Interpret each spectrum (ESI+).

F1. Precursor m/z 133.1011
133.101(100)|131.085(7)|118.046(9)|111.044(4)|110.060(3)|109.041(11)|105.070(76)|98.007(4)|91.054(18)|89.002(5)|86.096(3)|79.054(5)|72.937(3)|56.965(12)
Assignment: Ion formula C10H13+; adduct and structure open. Confidence 1.00. Retention 128 s.
Assigned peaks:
- 105.070: C8H9+ loss of C2H4
- 91.054: C7H7+ loss of C3H6
- 79.054: C6H7+ loss of C4H6

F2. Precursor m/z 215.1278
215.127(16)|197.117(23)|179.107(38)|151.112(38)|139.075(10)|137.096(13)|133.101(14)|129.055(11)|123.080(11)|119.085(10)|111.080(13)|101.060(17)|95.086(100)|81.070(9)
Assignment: Ion formula C11H19O4+; adduct and structure open. May be an in-source fragment. Confidence 1.00. Retention 129 s.
Assigned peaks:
- 215.127: C11H19O4+ precursor
- 197.117: C11H17O3+ loss of H2O
- 179.107: C11H15O2+ loss of 2 H2O
- 139.075: C8H11O2+ loss of C3H8O2
- 137.096: C9H13O+ loss of C2H6O3
- 129.055: C6H9O3+ loss of C5H10O
- 119.085: C9H11+ loss of C2H8O4
- 111.080: C7H11O+
- 101.060: C5H9O2+
- 95.086: C7H11+
- 81.070: C6H9+

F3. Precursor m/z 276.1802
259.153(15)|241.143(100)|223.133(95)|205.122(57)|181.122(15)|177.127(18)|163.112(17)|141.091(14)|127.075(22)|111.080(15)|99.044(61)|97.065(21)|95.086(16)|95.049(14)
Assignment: Ion C13H26NO5+, likely [M+NH4]+ of C13H22O5; structure open. Confidence 0.98. Retention 129 s.
Assigned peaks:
- 259.153: C13H23O5+ loss of NH3
- 241.143: C13H21O4+ loss of H2O + NH3
- 223.133: C13H19O3+ loss of 2 H2O + NH3
- 205.122: C13H17O2+ loss of H9NO3
- 181.122: C11H17O2+ loss of C2H9NO3
- 177.127: C12H17O+ loss of CH9NO4
- 163.112: C11H15O+
- 141.091: C8H13O2+
- 127.075: C7H11O2+
- 111.080: C7H11O+
- 99.044: C5H7O2+
- 97.065: C6H9O+
- 95.086: C7H11+
- 95.049: C6H7O+

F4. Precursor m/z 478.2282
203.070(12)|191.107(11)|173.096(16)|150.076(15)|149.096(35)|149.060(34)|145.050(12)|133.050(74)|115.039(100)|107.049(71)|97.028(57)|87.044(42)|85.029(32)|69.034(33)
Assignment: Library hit: CC(CCc1ccc(O)cc1)OC1OC(COC2OCC(O)(CO)C2O)C(O)C(O)C1O; C21H32O11; [M+NH4]+. A positional isomer or stereoisomer could give the same spectrum. Belongs to Fatty Acyls. Retention 130 s.
Assigned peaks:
- 203.070: C12H11O3+
- 191.107: C12H15O2+
- 173.096: C12H13O+
- 150.076: C5H12NO4+
- 149.060: C9H9O2+
- 145.050: C6H9O4+
- 133.050: C5H9O4+
- 115.039: C5H7O3+
- 107.049: C7H7O+
- 97.028: C5H5O2+
- 87.044: C4H7O2+
- 85.029: C4H5O2+
- 69.034: C4H5O+

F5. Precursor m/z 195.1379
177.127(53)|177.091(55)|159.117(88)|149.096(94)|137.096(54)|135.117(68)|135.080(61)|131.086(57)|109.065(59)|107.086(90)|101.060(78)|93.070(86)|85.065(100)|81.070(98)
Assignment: Ion formula C12H19O2+; adduct and structure open. Confidence 1.00. Retention 130 s.
Assigned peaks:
- 177.127: C12H17O+ loss of H2O
- 159.117: C12H15+ loss of 2 H2O
- 137.096: C9H13O+ loss of C3H6O
- 135.117: C10H15+ loss of C2H4O2
- 131.086: C10H11+ loss of C2H8O2
- 109.065: C7H9O+ loss of C5H10O
- 107.086: C8H11+ loss of C4H8O2
- 101.060: C5H9O2+ loss of C7H10
- 93.070: C7H9+
- 85.065: C5H9O+
- 81.070: C6H9+

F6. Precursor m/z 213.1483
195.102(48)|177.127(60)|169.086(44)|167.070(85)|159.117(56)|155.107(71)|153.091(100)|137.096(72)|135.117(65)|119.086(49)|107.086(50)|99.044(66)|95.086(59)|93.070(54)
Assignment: Ion C12H21O3+, likely [M+H]+ of C12H20O3; structure open. Confidence 0.98. Retention 131 s.
Assigned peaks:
- 177.127: C12H17O+ loss of 2 H2O
- 169.086: C9H13O3+ loss of C3H8
- 159.117: C12H15+ loss of 3 H2O
- 155.107: C9H15O2+ loss of C3H6O
- 137.096: C9H13O+ loss of C3H8O2
- 135.117: C10H15+ loss of C2H6O3
- 119.086: C9H11+ loss of C3H10O3
- 107.086: C8H11+
- 99.044: C5H7O2+
- 95.086: C7H11+
- 93.070: C7H9+

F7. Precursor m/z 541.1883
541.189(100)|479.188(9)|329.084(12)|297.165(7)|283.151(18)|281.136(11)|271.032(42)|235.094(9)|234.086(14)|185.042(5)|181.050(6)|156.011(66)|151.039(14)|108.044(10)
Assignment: No confident match or formula. Retention 131 s.

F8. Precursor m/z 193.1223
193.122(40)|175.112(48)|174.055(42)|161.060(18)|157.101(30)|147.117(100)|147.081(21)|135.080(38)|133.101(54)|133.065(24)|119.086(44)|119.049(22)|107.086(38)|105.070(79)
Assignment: Ion formula C12H17O2+; adduct and structure open. Confidence 0.99. Retention 132 s.
Assigned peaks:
- 193.122: C12H17O2+ precursor
- 175.112: C12H15O+ loss of H2O
- 157.101: C12H13+ loss of 2 H2O
- 147.117: C11H15+ loss of CH2O2
- 147.081: C10H11O+ loss of C2H6O
- 133.065: C9H9O+ loss of C3H8O
- 119.086: C9H11+ loss of C3H6O2
- 119.049: C8H7O+ loss of C4H10O
- 107.086: C8H11+ loss of C4H6O2
- 105.070: C8H9+ loss of C4H8O2

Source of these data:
Organism or sample type: Homo sapiens
Mass spectrometer: Q Exactive
Preparation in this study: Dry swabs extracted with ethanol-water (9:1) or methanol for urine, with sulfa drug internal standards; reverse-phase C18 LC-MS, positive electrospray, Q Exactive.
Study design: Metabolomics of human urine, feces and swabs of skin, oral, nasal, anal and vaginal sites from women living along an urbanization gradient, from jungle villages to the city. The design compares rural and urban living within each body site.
Method: C18 positive ESI, Q Exactive
Extract: ethanol-water (9:1)
Clinical group: healthy
Material: oral cavity
Title: Amerindians UrbanizationGradient
